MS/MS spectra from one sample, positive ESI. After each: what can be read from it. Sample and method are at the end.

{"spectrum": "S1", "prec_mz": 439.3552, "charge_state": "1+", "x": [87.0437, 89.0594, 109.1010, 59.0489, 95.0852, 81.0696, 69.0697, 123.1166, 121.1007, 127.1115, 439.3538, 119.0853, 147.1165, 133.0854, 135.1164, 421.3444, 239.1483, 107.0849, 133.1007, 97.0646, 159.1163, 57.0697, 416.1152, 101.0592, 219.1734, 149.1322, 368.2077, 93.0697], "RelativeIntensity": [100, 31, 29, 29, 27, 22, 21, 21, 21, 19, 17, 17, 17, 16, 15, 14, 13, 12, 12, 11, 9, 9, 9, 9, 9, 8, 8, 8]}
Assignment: The ion is C30H47O2+. Estimated probability 1.00. Elutes at 19.9 min.
Fragment ions: m/z 57.0697 C4H9+; m/z 59.0489 C3H7O+; m/z 69.0697 C5H9+; m/z 81.0696 C6H9+; m/z 87.0437 C4H7O2+; m/z 93.0697 C7H9+; m/z 95.0852 C7H11+; m/z 97.0646 C6H9O+; m/z 101.0592 C5H9O2+; m/z 107.0849 C8H11+; m/z 109.1010 C8H13+; m/z 119.0853 C9H11+; m/z 121.1007 C9H13+; m/z 123.1166 C9H15+; m/z 127.1115 C8H15O+; m/z 135.1164 C10H15+; m/z 147.1165 C11H15+; m/z 149.1322 C11H17+; m/z 159.1163 C12H15+; m/z 219.1734 C15H23O+; m/z 421.3444 C30H45O+ (H2O lost); m/z 439.3538 C30H47O2+ (precursor)

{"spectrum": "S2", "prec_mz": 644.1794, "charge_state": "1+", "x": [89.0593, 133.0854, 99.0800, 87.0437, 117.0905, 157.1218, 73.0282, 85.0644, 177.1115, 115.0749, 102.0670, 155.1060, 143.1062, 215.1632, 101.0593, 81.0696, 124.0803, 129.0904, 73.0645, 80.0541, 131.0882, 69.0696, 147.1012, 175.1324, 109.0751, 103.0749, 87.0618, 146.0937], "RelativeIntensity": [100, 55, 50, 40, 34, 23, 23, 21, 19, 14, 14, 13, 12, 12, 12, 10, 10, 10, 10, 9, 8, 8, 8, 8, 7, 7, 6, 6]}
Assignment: Level 4: C27H30O17 | [M+NH4]+. Elutes at 20.4 min.
Fragment ions: m/z 69.0696 C5H9+; m/z 73.0282 C3H5O2+; m/z 73.0645 C4H9O+; m/z 81.0696 C6H9+; m/z 85.0644 C5H9O+; m/z 87.0437 C4H7O2+; m/z 89.0593 C4H9O2+; m/z 99.0800 C6H11O+; m/z 101.0593 C5H9O2+; m/z 103.0749 C5H11O2+; m/z 115.0749 C6H11O2+; m/z 117.0905 C6H13O2+; m/z 129.0904 C7H13O2+; m/z 143.1062 C8H15O2+; m/z 147.1012 C7H15O3+; m/z 155.1060 C9H15O2+; m/z 157.1218 C9H17O2+; m/z 175.1324 C9H19O3+; m/z 177.1115 C8H17O4+; m/z 215.1632 C12H23O3+

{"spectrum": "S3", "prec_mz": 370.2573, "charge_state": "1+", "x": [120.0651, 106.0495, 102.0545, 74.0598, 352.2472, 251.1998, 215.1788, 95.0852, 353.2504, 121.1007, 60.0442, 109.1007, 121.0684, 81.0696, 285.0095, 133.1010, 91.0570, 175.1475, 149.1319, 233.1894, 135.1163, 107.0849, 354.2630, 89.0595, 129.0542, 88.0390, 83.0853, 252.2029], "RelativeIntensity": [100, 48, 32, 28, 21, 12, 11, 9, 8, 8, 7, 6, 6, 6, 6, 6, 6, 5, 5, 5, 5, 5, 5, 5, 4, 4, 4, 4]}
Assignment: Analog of FA 14:1 amide of threonine; mass difference +42.0106, +C2H2O. So [M+H]+ of C20H35NO5. The link is tentative. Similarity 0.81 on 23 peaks. Elutes at 20.4 min.
Fragment ions: m/z 60.0442 C2H6NO+; m/z 74.0598 C3H8NO+; m/z 81.0696 C6H9+; m/z 83.0853 C6H11+; m/z 88.0390 C3H6NO2+; m/z 95.0852 C7H11+; m/z 102.0545 C4H8NO2+; m/z 106.0495 C3H8NO3+; m/z 107.0849 C8H11+; m/z 109.1007 C8H13+; m/z 120.0651 C4H10NO3+; m/z 121.1007 C9H13+; m/z 135.1163 C10H15+; m/z 149.1319 C11H17+; m/z 233.1894 C16H25O+; m/z 251.1998 C16H27O2+; m/z 352.2472 C20H34NO4+ (H2O lost)

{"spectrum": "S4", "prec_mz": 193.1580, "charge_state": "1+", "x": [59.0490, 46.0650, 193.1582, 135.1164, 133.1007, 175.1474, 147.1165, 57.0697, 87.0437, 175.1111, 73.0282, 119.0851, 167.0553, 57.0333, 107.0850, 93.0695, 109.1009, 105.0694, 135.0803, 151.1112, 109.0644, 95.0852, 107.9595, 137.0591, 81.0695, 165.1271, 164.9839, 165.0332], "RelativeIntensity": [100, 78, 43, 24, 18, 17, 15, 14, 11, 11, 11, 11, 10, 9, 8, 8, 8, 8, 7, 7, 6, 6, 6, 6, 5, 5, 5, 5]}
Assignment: The ion is C13H21O+. Estimated probability 1.00. Elutes at 20.7 min.
Fragment ions: m/z 57.0333 C3H5O+; m/z 57.0697 C4H9+; m/z 59.0490 C3H7O+; m/z 81.0695 C6H9+; m/z 93.0695 C7H9+; m/z 95.0852 C7H11+ (C6H10O lost); m/z 105.0694 C8H9+ (C5H12O lost); m/z 107.0850 C8H11+ (C5H10O lost); m/z 109.0644 C7H9O+ (C6H12 lost); m/z 109.1009 C8H13+ (C5H8O lost); m/z 119.0851 C9H11+ (C4H10O lost); m/z 135.0803 C9H11O+ (C4H10 lost); m/z 135.1164 C10H15+ (C3H6O lost); m/z 147.1165 C11H15+ (C2H6O lost); m/z 151.1112 C10H15O+ (C3H6 lost); m/z 165.1271 C11H17O+ (C2H4 lost); m/z 175.1474 C13H19+ (H2O lost); m/z 193.1582 C13H21O+ (precursor)

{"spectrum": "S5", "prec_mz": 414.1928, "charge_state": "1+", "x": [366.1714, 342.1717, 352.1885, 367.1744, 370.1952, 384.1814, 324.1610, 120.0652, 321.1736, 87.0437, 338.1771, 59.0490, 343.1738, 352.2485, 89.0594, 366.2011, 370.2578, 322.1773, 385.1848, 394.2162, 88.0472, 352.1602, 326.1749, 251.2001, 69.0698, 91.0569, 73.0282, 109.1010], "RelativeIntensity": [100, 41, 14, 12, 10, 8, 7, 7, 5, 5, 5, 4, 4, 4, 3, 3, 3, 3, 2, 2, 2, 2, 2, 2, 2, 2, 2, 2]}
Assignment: Unassigned. Elutes at 20.8 min.

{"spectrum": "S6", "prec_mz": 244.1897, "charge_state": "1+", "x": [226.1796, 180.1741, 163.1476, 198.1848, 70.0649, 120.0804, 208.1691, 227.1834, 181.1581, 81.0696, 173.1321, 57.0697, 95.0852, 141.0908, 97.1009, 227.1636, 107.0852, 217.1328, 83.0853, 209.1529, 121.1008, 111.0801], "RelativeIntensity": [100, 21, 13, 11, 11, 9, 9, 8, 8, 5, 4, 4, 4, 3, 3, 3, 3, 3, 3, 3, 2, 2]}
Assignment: C13H26NO3+; most likely C13H25NO3 as [M+H]+. No structure assigned. Likely class: Fatty Acyls. Estimated probability 0.96. Elutes at 21.1 min.
Candidates for C13H25NO3 [M+H]+, with the chance of each: 21% 13-amino-13-oxotridecanoic acid, NC(=O)CCCCCCCCCCCC(=O)O (in silico); 79% not listed
Fragment ions: m/z 57.0697 C4H9+; m/z 70.0649 C4H8N+; m/z 81.0696 C6H9+; m/z 120.0804 C8H10N+; m/z 163.1476 C12H19+ (CH7NO3 lost); m/z 173.1321 C13H17+ (H9NO3 lost); m/z 180.1741 C12H22N+ (CH2O2 + H2O lost); m/z 181.1581 C12H21O+ (CH5NO2 lost); m/z 198.1848 C12H24NO+ (CH2O2 lost); m/z 208.1691 C13H22NO+ (2 H2O lost); m/z 226.1796 C13H24NO2+ (H2O lost)

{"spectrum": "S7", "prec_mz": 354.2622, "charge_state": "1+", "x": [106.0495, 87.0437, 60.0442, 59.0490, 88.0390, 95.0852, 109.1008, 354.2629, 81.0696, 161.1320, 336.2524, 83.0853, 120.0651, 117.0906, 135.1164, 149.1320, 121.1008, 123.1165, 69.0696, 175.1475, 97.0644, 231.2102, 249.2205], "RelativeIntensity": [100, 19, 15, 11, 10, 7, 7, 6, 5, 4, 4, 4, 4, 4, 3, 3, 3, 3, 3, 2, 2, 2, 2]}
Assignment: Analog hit: 3-hydroxylauroyl serine | CCCCCCCCCC(O)CC(=O)NC(CO)C(=O)O | [M+H-H2O]+ | delta +68.0626 | +C5H8. That gives C20H36NO4+. The scaffold is a hypothesis. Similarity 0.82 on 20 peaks. Elutes at 21.3 min.
Fragment ions: m/z 59.0490 C3H7O+; m/z 60.0442 C2H6NO+; m/z 69.0696 C5H9+; m/z 81.0696 C6H9+; m/z 83.0853 C6H11+; m/z 88.0390 C3H6NO2+; m/z 95.0852 C7H11+; m/z 97.0644 C6H9O+; m/z 106.0495 C3H8NO3+; m/z 109.1008 C8H13+; m/z 121.1008 C9H13+; m/z 123.1165 C9H15+; m/z 135.1164 C10H15+; m/z 149.1320 C11H17+; m/z 161.1320 C12H17+; m/z 175.1475 C13H19+; m/z 231.2102 C17H27+; m/z 249.2205 C17H29O+; m/z 336.2524 C20H34NO3+ (H2O lost); m/z 354.2629 C20H36NO4+ (precursor)

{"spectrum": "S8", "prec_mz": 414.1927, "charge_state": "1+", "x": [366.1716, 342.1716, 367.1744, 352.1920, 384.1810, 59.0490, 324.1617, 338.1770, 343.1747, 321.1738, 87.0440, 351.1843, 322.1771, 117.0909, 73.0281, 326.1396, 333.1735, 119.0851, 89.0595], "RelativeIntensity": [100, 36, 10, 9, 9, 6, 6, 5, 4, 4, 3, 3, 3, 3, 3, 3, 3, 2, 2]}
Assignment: Not annotated. Elutes at 21.8 min.

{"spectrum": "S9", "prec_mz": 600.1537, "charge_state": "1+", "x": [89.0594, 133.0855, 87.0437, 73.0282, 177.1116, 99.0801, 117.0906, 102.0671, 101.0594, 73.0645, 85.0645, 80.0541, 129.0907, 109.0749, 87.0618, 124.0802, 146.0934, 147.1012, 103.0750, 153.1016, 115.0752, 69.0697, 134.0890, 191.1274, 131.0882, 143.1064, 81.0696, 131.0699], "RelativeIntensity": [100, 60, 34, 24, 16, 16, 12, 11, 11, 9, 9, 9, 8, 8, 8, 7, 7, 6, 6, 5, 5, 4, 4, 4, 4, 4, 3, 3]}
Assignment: Formula only (level 4): C25H26O16, [M+NH4]+. Elutes at 21.8 min.
Fragment ions: m/z 69.0697 C5H9+; m/z 73.0282 C3H5O2+; m/z 73.0645 C4H9O+; m/z 85.0645 C5H9O+; m/z 87.0437 C4H7O2+; m/z 89.0594 C4H9O2+; m/z 99.0801 C6H11O+; m/z 101.0594 C5H9O2+; m/z 103.0750 C5H11O2+; m/z 115.0752 C6H11O2+; m/z 117.0906 C6H13O2+; m/z 129.0907 C7H13O2+; m/z 147.1012 C7H15O3+; m/z 177.1116 C8H17O4+

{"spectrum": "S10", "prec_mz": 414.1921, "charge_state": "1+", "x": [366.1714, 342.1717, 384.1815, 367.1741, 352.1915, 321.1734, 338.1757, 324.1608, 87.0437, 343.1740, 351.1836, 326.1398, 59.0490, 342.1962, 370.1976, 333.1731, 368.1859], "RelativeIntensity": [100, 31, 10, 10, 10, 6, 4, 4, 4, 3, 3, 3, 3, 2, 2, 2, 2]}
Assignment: No annotation. Elutes at 21.8 min.

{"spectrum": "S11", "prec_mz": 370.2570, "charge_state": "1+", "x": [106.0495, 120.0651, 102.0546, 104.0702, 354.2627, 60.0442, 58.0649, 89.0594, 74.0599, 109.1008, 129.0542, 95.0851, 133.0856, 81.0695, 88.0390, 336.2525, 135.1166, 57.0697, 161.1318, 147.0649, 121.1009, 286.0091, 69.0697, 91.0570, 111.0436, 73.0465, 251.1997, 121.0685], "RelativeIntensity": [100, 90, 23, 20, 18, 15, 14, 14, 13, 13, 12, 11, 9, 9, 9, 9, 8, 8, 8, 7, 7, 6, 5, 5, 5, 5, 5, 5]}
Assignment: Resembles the [M+H]+ spectrum of FA 14:1 amide of threonine (m/z 328.2482); the precursor differs by +C2H2O. Formula C20H35NO5, [M+H]+. The formula is firmer than the structure. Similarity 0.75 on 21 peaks. Elutes at 22.5 min.
Fragment ions: m/z 57.0697 C4H9+; m/z 60.0442 C2H6NO+; m/z 69.0697 C5H9+; m/z 74.0599 C3H8NO+; m/z 81.0695 C6H9+; m/z 88.0390 C3H6NO2+; m/z 95.0851 C7H11+; m/z 102.0546 C4H8NO2+; m/z 106.0495 C3H8NO3+; m/z 109.1008 C8H13+; m/z 120.0651 C4H10NO3+; m/z 121.1009 C9H13+; m/z 135.1166 C10H15+; m/z 251.1997 C16H27O2+

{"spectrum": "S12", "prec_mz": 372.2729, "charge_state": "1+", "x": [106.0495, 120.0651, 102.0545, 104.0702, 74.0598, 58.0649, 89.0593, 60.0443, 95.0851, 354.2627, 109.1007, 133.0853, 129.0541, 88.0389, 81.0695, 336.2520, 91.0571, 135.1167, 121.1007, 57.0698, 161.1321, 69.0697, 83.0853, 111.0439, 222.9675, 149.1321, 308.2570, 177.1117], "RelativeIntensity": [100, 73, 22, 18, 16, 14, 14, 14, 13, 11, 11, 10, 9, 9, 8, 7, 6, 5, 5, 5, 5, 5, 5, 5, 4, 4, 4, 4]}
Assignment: Level 3: related to FA 14:1 amide of threonine, with +C2H4O (+44.0262 Da). Formula C20H37NO5, [M+H]+. The formula is firmer than the structure. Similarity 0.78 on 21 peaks. Elutes at 22.5 min.
Fragment ions: m/z 57.0698 C4H9+; m/z 60.0443 C2H6NO+; m/z 69.0697 C5H9+; m/z 74.0598 C3H8NO+; m/z 81.0695 C6H9+; m/z 83.0853 C6H11+; m/z 88.0389 C3H6NO2+; m/z 95.0851 C7H11+; m/z 102.0545 C4H8NO2+; m/z 104.0702 C4H10NO2+; m/z 106.0495 C3H8NO3+; m/z 109.1007 C8H13+; m/z 120.0651 C4H10NO3+; m/z 121.1007 C9H13+; m/z 135.1167 C10H15+; m/z 149.1321 C11H17+; m/z 308.2570 C19H34NO2+ (CH2O2 + H2O lost); m/z 354.2627 C20H36NO4+ (H2O lost)

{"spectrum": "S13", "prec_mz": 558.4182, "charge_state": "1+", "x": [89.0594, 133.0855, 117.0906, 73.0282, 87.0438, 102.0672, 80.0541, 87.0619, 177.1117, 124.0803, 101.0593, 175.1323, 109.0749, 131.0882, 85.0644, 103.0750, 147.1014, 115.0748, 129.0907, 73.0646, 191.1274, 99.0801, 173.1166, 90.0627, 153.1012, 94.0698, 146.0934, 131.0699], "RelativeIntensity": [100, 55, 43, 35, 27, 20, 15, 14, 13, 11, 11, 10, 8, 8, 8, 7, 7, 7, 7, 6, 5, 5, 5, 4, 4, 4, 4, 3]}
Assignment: C27H60NO10+; most likely C27H56O10 as [M+NH4]+. No structure assigned. Estimated probability 0.97. Elutes at 22.8 min.
Fragment ions: m/z 73.0282 C3H5O2+; m/z 73.0646 C4H9O+; m/z 85.0644 C5H9O+; m/z 87.0438 C4H7O2+; m/z 89.0594 C4H9O2+; m/z 99.0801 C6H11O+; m/z 101.0593 C5H9O2+; m/z 103.0750 C5H11O2+; m/z 115.0748 C6H11O2+; m/z 117.0906 C6H13O2+; m/z 129.0907 C7H13O2+; m/z 147.1014 C7H15O3+; m/z 173.1166 C9H17O3+; m/z 175.1323 C9H19O3+; m/z 177.1117 C8H17O4+; m/z 191.1274 C9H19O4+

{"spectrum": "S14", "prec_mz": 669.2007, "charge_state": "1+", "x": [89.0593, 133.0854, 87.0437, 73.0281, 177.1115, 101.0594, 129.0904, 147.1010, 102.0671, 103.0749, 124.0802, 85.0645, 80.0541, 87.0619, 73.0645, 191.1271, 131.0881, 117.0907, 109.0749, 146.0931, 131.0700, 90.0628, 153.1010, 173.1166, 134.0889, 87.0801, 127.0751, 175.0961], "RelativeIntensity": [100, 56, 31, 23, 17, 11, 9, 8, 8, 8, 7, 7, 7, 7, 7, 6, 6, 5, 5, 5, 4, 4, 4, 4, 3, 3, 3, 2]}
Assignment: Ion C30H37O17+; neutral C30H36O17, RDBE 13; structure open. Elutes at 23.2 min.
Fragment ions: m/z 73.0281 C3H5O2+; m/z 73.0645 C4H9O+; m/z 85.0645 C5H9O+; m/z 87.0437 C4H7O2+; m/z 89.0593 C4H9O2+; m/z 101.0594 C5H9O2+; m/z 103.0749 C5H11O2+; m/z 117.0907 C6H13O2+; m/z 129.0904 C7H13O2+; m/z 131.0700 C6H11O3+; m/z 147.1010 C7H15O3+; m/z 177.1115 C8H17O4+; m/z 191.1271 C9H19O4+

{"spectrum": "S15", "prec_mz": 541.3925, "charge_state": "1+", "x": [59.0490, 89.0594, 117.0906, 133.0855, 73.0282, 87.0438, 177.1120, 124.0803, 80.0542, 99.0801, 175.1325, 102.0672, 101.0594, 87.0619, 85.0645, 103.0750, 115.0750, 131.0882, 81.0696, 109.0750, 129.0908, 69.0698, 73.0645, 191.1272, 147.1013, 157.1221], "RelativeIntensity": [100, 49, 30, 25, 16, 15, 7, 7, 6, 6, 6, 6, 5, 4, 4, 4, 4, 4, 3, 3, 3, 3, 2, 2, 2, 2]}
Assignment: The ion is C27H57O10+. Estimated probability 0.98. Elutes at 23.4 min.
Fragment ions: m/z 59.0490 C3H7O+; m/z 73.0282 C3H5O2+; m/z 87.0438 C4H7O2+; m/z 89.0594 C4H9O2+; m/z 99.0801 C6H11O+; m/z 101.0594 C5H9O2+; m/z 117.0906 C6H13O2+; m/z 175.1325 C9H19O3+; m/z 177.1120 C8H17O4+

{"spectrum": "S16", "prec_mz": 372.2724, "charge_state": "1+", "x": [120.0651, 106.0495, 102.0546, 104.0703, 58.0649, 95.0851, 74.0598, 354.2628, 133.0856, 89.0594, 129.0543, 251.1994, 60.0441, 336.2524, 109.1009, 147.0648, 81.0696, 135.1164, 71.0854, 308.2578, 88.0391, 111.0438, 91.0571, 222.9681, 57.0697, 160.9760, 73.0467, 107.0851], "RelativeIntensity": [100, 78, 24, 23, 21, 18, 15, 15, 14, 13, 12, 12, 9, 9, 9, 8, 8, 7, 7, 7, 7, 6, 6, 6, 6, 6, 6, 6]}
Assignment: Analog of FA 14:1 amide of threonine; mass difference +44.0262, +C2H4O. Likely C20H37NO5, observed as [M+H]+. The formula is firmer than the structure. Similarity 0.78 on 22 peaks. Elutes at 23.6 min.
Fragment ions: m/z 57.0697 C4H9+; m/z 60.0441 C2H6NO+; m/z 74.0598 C3H8NO+; m/z 81.0696 C6H9+; m/z 88.0391 C3H6NO2+; m/z 95.0851 C7H11+; m/z 102.0546 C4H8NO2+; m/z 104.0703 C4H10NO2+; m/z 106.0495 C3H8NO3+; m/z 107.0851 C8H11+; m/z 109.1009 C8H13+; m/z 120.0651 C4H10NO3+; m/z 135.1164 C10H15+; m/z 308.2578 C19H34NO2+ (CH2O2 + H2O lost); m/z 354.2628 C20H36NO4+ (H2O lost)

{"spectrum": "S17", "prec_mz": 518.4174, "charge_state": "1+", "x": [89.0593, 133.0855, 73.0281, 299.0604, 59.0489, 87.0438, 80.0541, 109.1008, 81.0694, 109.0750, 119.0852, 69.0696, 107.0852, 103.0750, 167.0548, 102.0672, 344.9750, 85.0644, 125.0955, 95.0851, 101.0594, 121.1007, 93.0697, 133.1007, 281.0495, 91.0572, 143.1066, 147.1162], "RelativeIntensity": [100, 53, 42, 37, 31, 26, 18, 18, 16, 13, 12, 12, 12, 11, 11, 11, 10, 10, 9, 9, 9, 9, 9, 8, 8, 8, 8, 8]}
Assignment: C32H56NO4+; most likely C32H52O4 as [M+NH4]+. No structure assigned. Estimated probability 0.90. Elutes at 23.8 min.
Fragment ions: m/z 59.0489 C3H7O+; m/z 69.0696 C5H9+; m/z 73.0281 C3H5O2+; m/z 81.0694 C6H9+; m/z 85.0644 C5H9O+; m/z 87.0438 C4H7O2+; m/z 93.0697 C7H9+; m/z 95.0851 C7H11+; m/z 101.0594 C5H9O2+; m/z 103.0750 C5H11O2+; m/z 107.0852 C8H11+; m/z 109.1008 C8H13+; m/z 119.0852 C9H11+; m/z 121.1007 C9H13+; m/z 125.0955 C8H13O+; m/z 143.1066 C8H15O2+; m/z 147.1162 C11H15+

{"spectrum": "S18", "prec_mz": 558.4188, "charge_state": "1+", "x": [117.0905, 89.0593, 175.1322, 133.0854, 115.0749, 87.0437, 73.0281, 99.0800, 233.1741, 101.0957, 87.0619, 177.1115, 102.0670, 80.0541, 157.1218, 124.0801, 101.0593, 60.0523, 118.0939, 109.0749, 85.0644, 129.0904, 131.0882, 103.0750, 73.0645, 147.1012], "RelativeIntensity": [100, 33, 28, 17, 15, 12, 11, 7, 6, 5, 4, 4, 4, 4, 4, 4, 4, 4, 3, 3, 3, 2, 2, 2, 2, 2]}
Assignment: C27H60NO10+; most likely C27H56O10 as [M+NH4]+. No structure assigned. Estimated probability 0.96. Elutes at 23.8 min.
Fragment ions: m/z 73.0281 C3H5O2+; m/z 87.0437 C4H7O2+; m/z 89.0593 C4H9O2+; m/z 99.0800 C6H11O+; m/z 101.0957 C6H13O+; m/z 115.0749 C6H11O2+; m/z 117.0905 C6H13O2+; m/z 157.1218 C9H17O2+; m/z 175.1322 C9H19O3+; m/z 177.1115 C8H17O4+; m/z 233.1741 C12H25O4+

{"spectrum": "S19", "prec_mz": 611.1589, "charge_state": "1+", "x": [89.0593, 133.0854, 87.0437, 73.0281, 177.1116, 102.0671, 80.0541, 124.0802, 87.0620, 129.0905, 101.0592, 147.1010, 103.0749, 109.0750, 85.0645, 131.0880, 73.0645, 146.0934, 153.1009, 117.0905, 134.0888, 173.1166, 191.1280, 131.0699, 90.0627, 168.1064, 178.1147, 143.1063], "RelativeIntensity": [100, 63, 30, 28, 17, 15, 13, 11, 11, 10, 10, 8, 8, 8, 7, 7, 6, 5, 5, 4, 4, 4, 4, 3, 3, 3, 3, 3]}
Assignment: Level 4: C27H31O16+. Elutes at 23.9 min.
Fragment ions: m/z 73.0281 C3H5O2+; m/z 73.0645 C4H9O+; m/z 85.0645 C5H9O+; m/z 87.0437 C4H7O2+; m/z 89.0593 C4H9O2+; m/z 101.0592 C5H9O2+; m/z 103.0749 C5H11O2+; m/z 117.0905 C6H13O2+; m/z 129.0905 C7H13O2+; m/z 147.1010 C7H15O3+; m/z 177.1116 C8H17O4+

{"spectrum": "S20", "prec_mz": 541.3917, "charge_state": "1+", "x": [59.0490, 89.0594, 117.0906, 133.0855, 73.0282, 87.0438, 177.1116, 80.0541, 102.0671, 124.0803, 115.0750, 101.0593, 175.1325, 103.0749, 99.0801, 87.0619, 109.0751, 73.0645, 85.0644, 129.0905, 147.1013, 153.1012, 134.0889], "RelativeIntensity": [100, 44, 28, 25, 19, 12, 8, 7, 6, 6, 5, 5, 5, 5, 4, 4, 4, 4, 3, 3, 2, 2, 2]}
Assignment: The ion is C27H57O10+. Estimated probability 0.98. Elutes at 24.4 min.
Fragment ions: m/z 59.0490 C3H7O+; m/z 73.0282 C3H5O2+; m/z 87.0438 C4H7O2+; m/z 89.0594 C4H9O2+; m/z 99.0801 C6H11O+; m/z 101.0593 C5H9O2+; m/z 103.0749 C5H11O2+; m/z 115.0750 C6H11O2+; m/z 117.0906 C6H13O2+; m/z 175.1325 C9H19O3+; m/z 177.1116 C8H17O4+

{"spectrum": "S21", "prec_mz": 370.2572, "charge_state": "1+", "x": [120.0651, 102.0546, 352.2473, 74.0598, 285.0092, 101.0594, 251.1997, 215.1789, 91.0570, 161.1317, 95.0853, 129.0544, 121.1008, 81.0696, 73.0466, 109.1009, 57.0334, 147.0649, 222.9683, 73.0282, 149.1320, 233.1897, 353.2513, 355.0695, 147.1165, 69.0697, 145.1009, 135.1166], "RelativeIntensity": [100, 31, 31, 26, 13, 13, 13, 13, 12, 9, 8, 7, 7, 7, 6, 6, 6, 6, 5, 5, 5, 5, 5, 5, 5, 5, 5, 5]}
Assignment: C20H36NO5+; most likely C20H35NO5 as [M+H]+. No structure assigned. Likely class: Carboxylic acids and derivatives. Estimated probability 0.92. Elutes at 24.4 min.
Fragment ions: m/z 57.0334 C3H5O+; m/z 69.0697 C5H9+; m/z 73.0282 C3H5O2+; m/z 74.0598 C3H8NO+; m/z 81.0696 C6H9+; m/z 95.0853 C7H11+; m/z 101.0594 C5H9O2+; m/z 102.0546 C4H8NO2+; m/z 109.1009 C8H13+; m/z 120.0651 C4H10NO3+; m/z 121.1008 C9H13+; m/z 129.0544 C6H9O3+; m/z 135.1166 C10H15+; m/z 145.1009 C11H13+; m/z 147.0649 C6H11O4+; m/z 147.1165 C11H15+; m/z 149.1320 C11H17+; m/z 161.1317 C12H17+; m/z 233.1897 C16H25O+; m/z 251.1997 C16H27O2+; m/z 352.2473 C20H34NO4+ (H2O lost)

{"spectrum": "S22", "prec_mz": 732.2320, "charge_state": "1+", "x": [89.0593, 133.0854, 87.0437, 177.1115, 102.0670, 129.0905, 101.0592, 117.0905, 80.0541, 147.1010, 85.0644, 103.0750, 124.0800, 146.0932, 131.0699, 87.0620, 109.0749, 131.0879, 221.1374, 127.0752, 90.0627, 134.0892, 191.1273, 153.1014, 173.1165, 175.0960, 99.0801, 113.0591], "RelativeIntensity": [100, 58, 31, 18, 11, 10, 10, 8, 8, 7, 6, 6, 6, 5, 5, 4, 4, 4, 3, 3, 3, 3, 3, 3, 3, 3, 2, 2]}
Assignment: C31H42NO19+ fits the precursor and fragments; [M+NH4]+ of C31H38O19. Structure not assigned. Elutes at 24.5 min.
Fragment ions: m/z 85.0644 C5H9O+; m/z 87.0437 C4H7O2+; m/z 89.0593 C4H9O2+; m/z 101.0592 C5H9O2+; m/z 103.0750 C5H11O2+; m/z 117.0905 C6H13O2+; m/z 129.0905 C7H13O2+; m/z 131.0699 C6H11O3+; m/z 147.1010 C7H15O3+; m/z 177.1115 C8H17O4+

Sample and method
Organism: Archangium primigenium
Mass spectrometer: Orbitrap Fusion
Method: Orbitrap Fusion
Dataset: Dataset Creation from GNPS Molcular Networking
Keywords: Archangium
Accession: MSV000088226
